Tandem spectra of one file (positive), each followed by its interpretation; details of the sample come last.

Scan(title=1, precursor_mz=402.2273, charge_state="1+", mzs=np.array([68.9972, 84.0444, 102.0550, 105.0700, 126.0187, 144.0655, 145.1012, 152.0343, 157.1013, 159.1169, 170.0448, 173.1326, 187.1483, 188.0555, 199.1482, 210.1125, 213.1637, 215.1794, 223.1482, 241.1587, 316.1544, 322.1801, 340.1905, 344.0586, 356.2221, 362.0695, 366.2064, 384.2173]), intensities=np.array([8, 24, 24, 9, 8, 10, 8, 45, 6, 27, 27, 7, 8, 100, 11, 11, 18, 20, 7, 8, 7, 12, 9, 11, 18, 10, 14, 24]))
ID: The ion is C23H32NO5+. It comes off at 281 s.
Peak assignments: 68.9972 C3HO2+; 84.0444 C4H6NO+; 102.0550 C4H8NO2+; 105.0700 C8H9+; 126.0187 C5H4NO3+; 144.0655 C6H10NO3+; 145.1012 C11H13+; 152.0343 C7H6NO3+; 157.1013 C12H13+; 159.1169 C12H15+; 170.0448 C7H8NO4+; 173.1326 C13H17+; 187.1483 C14H19+; 188.0555 C7H10NO5+; 199.1482 C15H19+; 210.1125 C11H16NO3+ loss of C12H16O2; 213.1637 C16H21+ loss of C7H11NO5; 215.1794 C16H23+ loss of C7H9NO5; 223.1482 C17H19+ loss of C6H13NO5; 241.1587 C17H21O+ loss of C6H11NO4; 316.1544 C18H22NO4+ loss of C5H10O; 322.1801 C21H24NO2+ loss of C2H8O3; 340.1905 C21H26NO3+ loss of C2H6O2; 356.2221 C22H30NO3+ loss of CH2O2; 366.2064 C23H28NO3+ loss of 2 H2O; 384.2173 C23H30NO4+ loss of H2O

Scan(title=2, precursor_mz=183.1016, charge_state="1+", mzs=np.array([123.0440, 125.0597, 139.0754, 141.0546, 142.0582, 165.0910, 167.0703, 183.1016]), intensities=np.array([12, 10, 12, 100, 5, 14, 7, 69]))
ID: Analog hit: 2-Methyl-5-(prop-1-en-2-yl)cyclohex-3-enone | C=C(C)C1C=CC(C)C(=O)C1 | [M+H]+ | delta +31.9898 | +O2. So [M+H]+ of C10H14O3. Treat the relationship as a lead only. It comes off at 281 s.
Peak assignments: 123.0440 C7H7O2+ loss of C3H8O; 125.0597 C7H9O2+ loss of C3H6O; 139.0754 C8H11O2+ loss of C2H4O; 141.0546 C7H9O3+ loss of C3H6; 165.0910 C10H13O2+ loss of H2O; 183.1016 C10H15O3+ (precursor)

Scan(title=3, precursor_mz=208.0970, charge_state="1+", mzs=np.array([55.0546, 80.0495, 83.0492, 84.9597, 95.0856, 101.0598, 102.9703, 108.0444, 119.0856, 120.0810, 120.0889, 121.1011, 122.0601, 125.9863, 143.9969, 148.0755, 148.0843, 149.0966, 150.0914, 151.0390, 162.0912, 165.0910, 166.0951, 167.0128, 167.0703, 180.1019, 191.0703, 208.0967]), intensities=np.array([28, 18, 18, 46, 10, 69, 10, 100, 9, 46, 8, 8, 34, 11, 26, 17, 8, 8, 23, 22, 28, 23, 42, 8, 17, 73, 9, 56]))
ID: The ion is C11H14NO3+. It comes off at 282 s.
Peak assignments: 55.0546 C4H7+ loss of C7H7NO3; 80.0495 C5H6N+ loss of C6H8O3; 83.0492 C5H7O+ loss of C6H7NO2; 95.0856 C7H11+ loss of C4H3NO3; 101.0598 C5H9O2+ loss of C6H5NO; 108.0444 C6H6NO+ loss of C5H8O2; 119.0856 C9H11+ loss of C2H3NO3; 120.0810 C8H10N+ loss of C3H4O3; 121.1011 C9H13+ loss of C2HNO3; 122.0601 C7H8NO+ loss of C4H6O2; 148.0755 C9H10NO+ loss of C2H4O2; 149.0966 C10H13O+ loss of CHNO2; 150.0914 C9H12NO+ loss of C2H2O2; 151.0390 C8H7O3+ loss of C3H7N; 162.0912 C10H12NO+ loss of CH2O2; 165.0910 C10H13O2+ loss of HNCO; 167.0703 C9H11O3+ loss of C2H3N; 180.1019 C10H14NO2+ loss of CO; 191.0703 C11H11O3+ loss of NH3; 208.0967 C11H14NO3+ (precursor)
Possible structures (probability): 5-[2-formyl-5-(hydroxymethyl)pyrrol-1-yl]pentanoic acid, O=Cc1ccc(CO)n1CCCCC(=O)O as [M+H-H2O]+ (in silico) (0.06); CC(C)C1C(=O)OCc2ccc(C=O)n21 as [M+H]+ (0.06); CC(CC(=O)O)Cn1c(C=O)ccc1CO as [M+H-H2O]+ (in silico) (0.03); something else (0.85)

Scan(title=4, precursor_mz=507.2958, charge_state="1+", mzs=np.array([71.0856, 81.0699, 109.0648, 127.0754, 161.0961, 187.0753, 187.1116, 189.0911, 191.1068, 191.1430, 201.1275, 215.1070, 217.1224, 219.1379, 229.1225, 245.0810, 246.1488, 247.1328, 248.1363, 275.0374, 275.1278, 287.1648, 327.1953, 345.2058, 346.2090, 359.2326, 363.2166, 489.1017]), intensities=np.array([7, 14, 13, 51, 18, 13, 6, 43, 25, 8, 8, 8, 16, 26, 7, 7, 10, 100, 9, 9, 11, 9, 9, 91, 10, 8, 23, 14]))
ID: The ion is C28H43O8+. It comes off at 282 s.
Peak assignments: 71.0856 C5H11+; 81.0699 C6H9+; 109.0648 C7H9O+; 127.0754 C7H11O2+; 161.0961 C11H13O+; 187.0753 C12H11O2+; 187.1116 C13H15O+; 189.0911 C12H13O2+; 191.1068 C12H15O2+; 191.1430 C13H19O+; 201.1275 C14H17O+; 215.1070 C14H15O2+; 217.1224 C14H17O2+; 219.1379 C14H19O2+; 229.1225 C15H17O2+; 245.0810 C14H13O4+; 247.1328 C15H19O3+; 275.1278 C16H19O4+; 287.1648 C18H23O3+; 327.1953 C21H27O3+ loss of C7H16O5; 345.2058 C21H29O4+ loss of C7H14O4; 363.2166 C21H31O5+ loss of C7H12O3

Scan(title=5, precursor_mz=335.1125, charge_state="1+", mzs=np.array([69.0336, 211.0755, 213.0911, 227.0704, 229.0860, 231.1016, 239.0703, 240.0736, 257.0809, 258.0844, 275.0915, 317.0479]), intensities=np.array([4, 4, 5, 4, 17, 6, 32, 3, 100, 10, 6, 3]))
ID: Ion C17H19O7+, likely [M+H]+ of C17H18O7; structure open. It comes off at 283 s.
Peak assignments: 213.0911 C14H13O2+ loss of C3H6O5; 227.0704 C14H11O3+ loss of C3H8O4; 229.0860 C14H13O3+ loss of C3H6O4; 231.1016 C14H15O3+ loss of C3H4O4; 239.0703 C15H11O3+ loss of C2H8O4; 257.0809 C15H13O4+ loss of C2H6O3; 275.0915 C15H15O5+ loss of C2H4O2

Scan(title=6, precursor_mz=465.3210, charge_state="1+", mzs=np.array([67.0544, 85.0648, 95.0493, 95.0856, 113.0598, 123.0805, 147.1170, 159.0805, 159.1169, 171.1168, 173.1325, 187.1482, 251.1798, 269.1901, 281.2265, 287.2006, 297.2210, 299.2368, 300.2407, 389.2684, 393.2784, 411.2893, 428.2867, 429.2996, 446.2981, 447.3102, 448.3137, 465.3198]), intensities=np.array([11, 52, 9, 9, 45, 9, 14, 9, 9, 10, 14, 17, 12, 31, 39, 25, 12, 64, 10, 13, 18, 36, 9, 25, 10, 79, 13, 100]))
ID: Ion C27H45O6+, likely [M+H]+ of C27H44O6; structure open. Likely class: Steroids and steroid derivatives. It comes off at 283 s.
Peak assignments: 67.0544 C5H7+; 85.0648 C5H9O+; 95.0493 C6H7O+; 95.0856 C7H11+; 113.0598 C6H9O2+; 123.0805 C8H11O+; 147.1170 C11H15+; 159.0805 C11H11O+; 159.1169 C12H15+; 171.1168 C13H15+; 173.1325 C13H17+; 187.1482 C14H19+; 251.1798 C19H23+; 287.2006 C19H27O2+ loss of C8H18O4; 299.2368 C21H31O+ loss of C6H14O5; 389.2684 C24H37O4+ loss of C3H8O2; 393.2784 C27H37O2+ loss of H8O4; 411.2893 C27H39O3+ loss of 3 H2O; 429.2996 C27H41O4+ loss of 2 H2O; 447.3102 C27H43O5+ loss of H2O; 465.3198 C27H45O6+ (precursor)

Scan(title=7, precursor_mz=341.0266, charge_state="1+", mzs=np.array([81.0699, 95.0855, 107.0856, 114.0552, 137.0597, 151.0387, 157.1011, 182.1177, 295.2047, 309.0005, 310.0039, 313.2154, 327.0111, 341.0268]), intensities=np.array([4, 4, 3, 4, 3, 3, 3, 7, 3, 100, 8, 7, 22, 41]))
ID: Ion C15H10NaO8+, likely [M+Na]+ of C15H10O8; structure open. It comes off at 283 s.
Peak assignments: 327.0111 C14H8NaO8+ loss of CH2; 341.0268 C15H10NaO8+ (precursor)
Possible structures for C15H10O8 [M+Na]+ (probability): Lateropyrone, COC(=O)c1oc(=O)c2c(O)c3c(=O)cc(C)oc3cc2c1O (0.23); 4-O-Carbomethoxylamellicolic anhydride, COC(=O)c1c(O)c2c3c(c(O)cc(O)c3c1C)C(=O)OC2=O (0.15); something else (0.62)

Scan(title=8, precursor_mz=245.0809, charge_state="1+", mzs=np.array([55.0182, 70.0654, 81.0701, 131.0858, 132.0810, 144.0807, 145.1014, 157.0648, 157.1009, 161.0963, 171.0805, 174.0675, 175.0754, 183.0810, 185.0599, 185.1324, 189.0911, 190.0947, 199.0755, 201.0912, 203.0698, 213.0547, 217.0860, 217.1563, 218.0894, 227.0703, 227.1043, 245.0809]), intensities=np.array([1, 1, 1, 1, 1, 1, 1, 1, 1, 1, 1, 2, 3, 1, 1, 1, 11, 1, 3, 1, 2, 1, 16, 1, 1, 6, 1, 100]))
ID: The ion is C14H13O4+. It comes off at 284 s.
Peak assignments: 157.0648 C11H9O+ loss of C3H4O3; 157.1009 C12H13+ loss of C2O4; 171.0805 C12H11O+ loss of C2H2O3; 174.0675 C11H10O2+•; 175.0754 C11H11O2+ loss of C3H2O2; 185.0599 C12H9O2+ loss of C2H4O2; 189.0911 C12H13O2+ loss of C2O2; 199.0755 C13H11O2+ loss of CH2O2; 201.0912 C13H13O2+ loss of CO2; 203.0698 C12H11O3+ loss of C2H2O; 213.0547 C13H9O3+ loss of CH4O; 217.0860 C13H13O3+ loss of CO; 227.0703 C14H11O3+ loss of H2O; 245.0809 C14H13O4+ (precursor)

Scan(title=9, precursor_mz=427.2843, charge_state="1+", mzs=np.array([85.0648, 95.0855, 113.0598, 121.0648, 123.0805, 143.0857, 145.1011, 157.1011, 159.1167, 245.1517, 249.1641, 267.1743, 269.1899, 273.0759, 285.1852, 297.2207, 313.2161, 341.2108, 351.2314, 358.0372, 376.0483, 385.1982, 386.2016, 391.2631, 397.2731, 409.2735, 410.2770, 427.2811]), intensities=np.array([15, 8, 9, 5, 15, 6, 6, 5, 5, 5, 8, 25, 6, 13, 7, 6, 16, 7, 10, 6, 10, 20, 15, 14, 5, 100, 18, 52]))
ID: Unknown. It comes off at 285 s.

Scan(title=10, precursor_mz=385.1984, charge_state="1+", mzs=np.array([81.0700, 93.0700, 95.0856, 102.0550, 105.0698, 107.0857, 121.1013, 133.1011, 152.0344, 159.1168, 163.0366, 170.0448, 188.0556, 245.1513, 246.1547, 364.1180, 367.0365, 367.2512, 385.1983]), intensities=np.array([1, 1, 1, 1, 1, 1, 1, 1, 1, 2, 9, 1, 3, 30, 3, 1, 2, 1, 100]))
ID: Ion C21H30NaO5+, likely [M+Na]+ of C21H30O5; structure open. It comes off at 285 s.
Peak assignments: 159.1168 C12H15+; 163.0366 C7H8NaO3+; 245.1513 C14H22NaO2+ loss of C7H8O3; 385.1983 C21H30NaO5+ (precursor)

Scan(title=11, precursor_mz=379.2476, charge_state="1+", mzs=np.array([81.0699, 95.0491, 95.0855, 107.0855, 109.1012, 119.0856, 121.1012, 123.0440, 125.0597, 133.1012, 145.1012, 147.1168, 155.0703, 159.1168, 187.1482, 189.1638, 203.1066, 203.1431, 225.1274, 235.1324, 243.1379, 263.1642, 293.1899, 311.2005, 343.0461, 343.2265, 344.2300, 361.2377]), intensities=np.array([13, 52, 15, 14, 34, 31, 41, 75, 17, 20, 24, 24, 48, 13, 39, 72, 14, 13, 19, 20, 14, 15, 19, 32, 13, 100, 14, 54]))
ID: The ion is C22H35O5+. Likely class: Prenol lipids. It comes off at 286 s.
Peak assignments: 81.0699 C6H9+; 95.0491 C6H7O+; 95.0855 C7H11+; 107.0855 C8H11+; 109.1012 C8H13+; 119.0856 C9H11+; 121.1012 C9H13+; 123.0440 C7H7O2+; 125.0597 C7H9O2+; 133.1012 C10H13+; 145.1012 C11H13+; 147.1168 C11H15+; 155.0703 C8H11O3+; 159.1168 C12H15+; 187.1482 C14H19+ loss of C8H16O5; 189.1638 C14H21+ loss of C8H14O5; 203.1066 C13H15O2+ loss of C9H20O3; 203.1431 C14H19O+ loss of C8H16O4; 235.1324 C14H19O3+ loss of C8H16O2; 263.1642 C16H23O3+ loss of C6H12O2; 293.1899 C21H25O+ loss of CH10O4; 311.2005 C21H27O2+ loss of CH8O3; 343.2265 C22H31O3+ loss of 2 H2O; 361.2377 C22H33O4+ loss of H2O

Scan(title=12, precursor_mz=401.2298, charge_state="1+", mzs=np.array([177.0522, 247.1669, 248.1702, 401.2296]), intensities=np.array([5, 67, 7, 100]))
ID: Ion C22H34NaO5+, likely [M+Na]+ of C22H34O5; structure open. Likely class: Prenol lipids. It comes off at 287 s.
Peak assignments: 177.0522 C8H10NaO3+; 247.1669 C14H24NaO2+ loss of C8H10O3; 401.2296 C22H34NaO5+ (precursor)
Possible structures for C22H34O5 [M+Na]+ (probability): Tricycloalternarene 7b, COC1CCC2=C(CC3C(C(C)CCC(O)C(C)(C)O)=CCC3(C)O2)C1=O (0.09); Tricycloalternarene 7a, COC1CCC(=O)C2=C1OC1(C)CC=C(C(C)CCC(O)C(C)(C)O)C1C2 (0.07); something else (0.84)

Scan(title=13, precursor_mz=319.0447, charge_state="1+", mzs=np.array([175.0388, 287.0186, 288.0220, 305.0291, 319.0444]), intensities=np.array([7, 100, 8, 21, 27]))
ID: The ion is C15H11O8+. It comes off at 287 s.
Peak assignments: 175.0388 C10H7O3+ loss of C5H4O5; 305.0291 C14H9O8+ loss of CH2; 319.0444 C15H11O8+ (precursor)

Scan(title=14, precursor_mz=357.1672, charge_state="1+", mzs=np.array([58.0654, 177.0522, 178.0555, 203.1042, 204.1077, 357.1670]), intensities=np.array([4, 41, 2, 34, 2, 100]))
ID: Ion C19H26NaO5+, likely [M+Na]+ of C19H26O5; structure open. It comes off at 287 s.
Peak assignments: 177.0522 C8H10NaO3+ loss of C11H16O2; 203.1042 C11H16NaO2+ loss of C8H10O3; 357.1670 C19H26NaO5+ (precursor)

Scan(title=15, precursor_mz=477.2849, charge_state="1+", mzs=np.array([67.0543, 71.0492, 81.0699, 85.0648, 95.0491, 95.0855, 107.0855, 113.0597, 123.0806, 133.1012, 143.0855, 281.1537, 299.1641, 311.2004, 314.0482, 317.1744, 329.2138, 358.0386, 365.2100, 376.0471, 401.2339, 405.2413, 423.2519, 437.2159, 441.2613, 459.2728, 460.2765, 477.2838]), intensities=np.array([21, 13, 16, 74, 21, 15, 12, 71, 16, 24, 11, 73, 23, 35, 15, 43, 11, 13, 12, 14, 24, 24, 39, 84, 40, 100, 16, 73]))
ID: The ion is C27H41O7+. It comes off at 288 s.
Peak assignments: 67.0543 C5H7+; 71.0492 C4H7O+; 81.0699 C6H9+; 85.0648 C5H9O+; 95.0491 C6H7O+; 95.0855 C7H11+; 107.0855 C8H11+; 113.0597 C6H9O2+; 123.0806 C8H11O+; 133.1012 C10H13+; 143.0855 C11H11+; 299.1641 C19H23O3+ loss of C8H18O4; 311.2004 C21H27O2+ loss of C6H14O5; 317.1744 C19H25O4+ loss of C8H16O3; 405.2413 C27H33O3+ loss of H8O4; 423.2519 C27H35O4+ loss of 3 H2O; 459.2728 C27H39O6+ loss of H2O; 477.2838 C27H41O7+ (precursor)

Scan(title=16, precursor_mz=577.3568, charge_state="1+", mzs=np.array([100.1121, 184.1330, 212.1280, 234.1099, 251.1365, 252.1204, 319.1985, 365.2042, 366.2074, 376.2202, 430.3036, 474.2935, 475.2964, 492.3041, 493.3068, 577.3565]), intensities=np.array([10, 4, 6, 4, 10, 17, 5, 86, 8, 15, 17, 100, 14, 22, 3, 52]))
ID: Ion C28H50N4NaO7+, likely [M+Na]+ of C28H50N4O7; structure open. It comes off at 289 s.
Peak assignments: 100.1121 C6H14N+; 212.1280 C11H18NO3+; 251.1365 C11H20N2NaO3+; 252.1204 C11H19NNaO4+; 376.2202 C18H31N3NaO4+; 430.3036 C23H41N3NaO3+ loss of C5H9NO4; 474.2935 C24H41N3NaO5+ loss of C4H9NO2; 492.3041 C24H43N3NaO6+ loss of C4H7NO; 577.3565 C28H50N4NaO7+ (precursor)

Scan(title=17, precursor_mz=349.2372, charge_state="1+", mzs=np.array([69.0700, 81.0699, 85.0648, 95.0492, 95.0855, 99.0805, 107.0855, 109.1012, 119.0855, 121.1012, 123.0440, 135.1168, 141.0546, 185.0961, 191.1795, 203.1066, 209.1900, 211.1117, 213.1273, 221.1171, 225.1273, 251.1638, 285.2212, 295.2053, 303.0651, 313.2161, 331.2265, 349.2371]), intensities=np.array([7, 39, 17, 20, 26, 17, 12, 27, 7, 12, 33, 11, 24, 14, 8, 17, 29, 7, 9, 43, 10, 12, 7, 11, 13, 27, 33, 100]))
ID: The ion is C21H33O4+. Likely class: Prenol lipids. It comes off at 289 s.
Peak assignments: 69.0700 C5H9+; 81.0699 C6H9+; 85.0648 C5H9O+; 95.0492 C6H7O+; 95.0855 C7H11+; 99.0805 C6H11O+; 107.0855 C8H11+; 109.1012 C8H13+; 119.0855 C9H11+; 121.1012 C9H13+; 123.0440 C7H7O2+; 135.1168 C10H15+; 141.0546 C7H9O3+; 185.0961 C13H13O+ loss of C8H20O3; 191.1795 C14H23+ loss of C7H10O4; 203.1066 C13H15O2+ loss of C8H18O2; 209.1900 C14H25O+ loss of C7H8O3; 221.1171 C13H17O3+ loss of C8H16O; 251.1638 C15H23O3+ loss of C6H10O; 285.2212 C20H29O+ loss of CH2O2 + H2O; 295.2053 C21H27O+ loss of 3 H2O; 313.2161 C21H29O2+ loss of 2 H2O; 331.2265 C21H31O3+ loss of H2O; 349.2371 C21H33O4+ (precursor)

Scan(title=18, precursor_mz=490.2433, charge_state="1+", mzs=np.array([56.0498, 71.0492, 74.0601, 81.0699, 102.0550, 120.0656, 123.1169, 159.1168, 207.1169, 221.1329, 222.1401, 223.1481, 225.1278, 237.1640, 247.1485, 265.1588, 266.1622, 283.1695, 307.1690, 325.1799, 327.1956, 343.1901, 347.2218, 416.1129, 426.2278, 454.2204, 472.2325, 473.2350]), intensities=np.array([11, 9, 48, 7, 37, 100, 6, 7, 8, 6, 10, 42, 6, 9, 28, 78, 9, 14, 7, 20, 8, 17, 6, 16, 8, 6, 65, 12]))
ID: Ion C26H36NO8+, likely [M+H]+ of C26H35NO8; structure open. It comes off at 290 s.
Peak assignments: 56.0498 C3H6N+; 71.0492 C4H7O+; 74.0601 C3H8NO+; 81.0699 C6H9+; 102.0550 C4H8NO2+; 120.0656 C4H10NO3+; 123.1169 C9H15+; 159.1168 C12H15+; 207.1169 C16H15+; 221.1329 C17H17+; 222.1401 C17H18+•; 223.1481 C17H19+; 225.1278 C16H17O+; 237.1640 C18H21+; 247.1485 C19H19+; 265.1588 C19H21O+; 283.1695 C19H23O2+; 307.1690 C21H23O2+ loss of C5H13NO6; 325.1799 C21H25O3+ loss of C5H11NO5; 327.1956 C21H27O3+ loss of C5H9NO5; 343.1901 C21H27O4+ loss of C5H9NO4; 347.2218 C21H31O4+ loss of C5H5NO4; 426.2278 C25H32NO5+ loss of CH2O2 + H2O; 472.2325 C26H34NO7+ loss of H2O

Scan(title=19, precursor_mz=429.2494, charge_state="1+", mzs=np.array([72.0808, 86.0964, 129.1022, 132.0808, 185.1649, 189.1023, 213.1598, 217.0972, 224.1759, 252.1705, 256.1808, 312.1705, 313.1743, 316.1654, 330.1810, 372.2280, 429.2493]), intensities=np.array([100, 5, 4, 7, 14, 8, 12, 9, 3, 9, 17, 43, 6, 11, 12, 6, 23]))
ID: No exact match. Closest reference: Tentoxin, CC(C)CC1NC(=O)C(C)N(C)C(=O)CNC(=O)C(=Cc2ccccc2)N(C)C1=O ([M+H]+ 415.2340), shifted by +14.0157 (+CH2). Likely C23H32N4O4, observed as [M+H]+. Treat the relationship as a lead only. It comes off at 290 s.
Peak assignments: 72.0808 C4H10N+; 86.0964 C5H12N+; 129.1022 C6H13N2O+; 132.0808 C9H10N+; 185.1649 C10H21N2O+; 189.1023 C11H13N2O+; 213.1598 C11H21N2O2+; 217.0972 C12H13N2O2+; 224.1759 C12H22N3O+; 252.1705 C13H22N3O2+ loss of C10H11NO2; 256.1808 C16H22N3+ loss of C7H11NO4; 312.1705 C18H22N3O2+ loss of C5H11NO2; 316.1654 C17H22N3O3+ loss of C6H11NO; 330.1810 C18H24N3O3+ loss of C5H9NO; 372.2280 C21H30N3O3+ loss of C2H3NO; 429.2493 C23H33N4O4+ (precursor)

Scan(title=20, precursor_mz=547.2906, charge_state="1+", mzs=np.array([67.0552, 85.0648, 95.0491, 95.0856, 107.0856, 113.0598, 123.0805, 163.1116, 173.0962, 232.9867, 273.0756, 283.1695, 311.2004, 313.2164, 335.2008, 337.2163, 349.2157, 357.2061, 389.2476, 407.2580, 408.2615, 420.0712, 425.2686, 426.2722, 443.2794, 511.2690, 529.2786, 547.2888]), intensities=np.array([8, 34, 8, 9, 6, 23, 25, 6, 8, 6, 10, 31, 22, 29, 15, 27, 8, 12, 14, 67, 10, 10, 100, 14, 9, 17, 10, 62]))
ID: Tentative composition C30H43O9+. It comes off at 290 s.
Peak assignments: 67.0552 C5H7+; 85.0648 C5H9O+; 95.0491 C6H7O+; 95.0856 C7H11+; 107.0856 C8H11+; 113.0598 C6H9O2+; 123.0805 C8H11O+; 163.1116 C11H15O+; 173.0962 C12H13O+; 273.0756 C15H13O5+; 283.1695 C19H23O2+; 311.2004 C21H27O2+; 313.2164 C21H29O2+; 335.2008 C23H27O2+; 337.2163 C23H29O2+; 349.2157 C24H29O2+ loss of C6H14O7; 357.2061 C22H29O4+ loss of C8H14O5; 389.2476 C27H33O2+ loss of C3H10O7; 407.2580 C27H35O3+ loss of C3H8O6; 425.2686 C27H37O4+ loss of C3H6O5; 443.2794 C27H39O5+ loss of C3H4O4; 511.2690 C30H39O7+ loss of 2 H2O; 529.2786 C30H41O8+ loss of H2O; 547.2888 C30H43O9+ (precursor)

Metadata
Species: Alternaria
Acquired on: Q Exactive
Study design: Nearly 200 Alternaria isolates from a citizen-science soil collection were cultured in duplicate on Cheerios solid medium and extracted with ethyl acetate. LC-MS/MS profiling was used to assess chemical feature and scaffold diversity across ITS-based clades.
Extract: ethyl acetate
Method: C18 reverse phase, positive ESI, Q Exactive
Time: 3 weeks
Material: fungal culture extract
Study: Chemical and Genetic Fungal Diversity
